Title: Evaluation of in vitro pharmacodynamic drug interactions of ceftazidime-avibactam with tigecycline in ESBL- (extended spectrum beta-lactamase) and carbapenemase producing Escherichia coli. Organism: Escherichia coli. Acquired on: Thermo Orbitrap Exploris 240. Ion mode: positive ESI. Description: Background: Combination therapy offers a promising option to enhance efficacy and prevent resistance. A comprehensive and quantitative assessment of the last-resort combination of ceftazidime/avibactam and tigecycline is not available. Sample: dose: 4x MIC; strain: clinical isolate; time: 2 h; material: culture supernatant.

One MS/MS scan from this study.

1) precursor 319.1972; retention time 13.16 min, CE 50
55.054 -> I=25 = C4H7+, 65.894 -> I=25, 70.065 -> I=28 = C4H8N+, 72.081 -> I=91 = C4H10N+, 82.065 -> I=40 = C5H8N+, 84.081 -> I=29 = C5H10N+, 128.071 -> I=62 = C6H10NO2+ (C7H17N3O3 lost), 129.103 -> I=100 = C6H13N2O+ (C7H14N2O4 lost), 145.098 -> I=38 = C6H13N2O2+ (C7H14N2O3 lost), 163.107 -> I=36 = C6H15N2O3+ (C7H12N2O2 lost)
What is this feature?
Likely formula C13H26N4O5 ([M+H]+, ion C13H27N4O5+). Estimated probability 0.95.
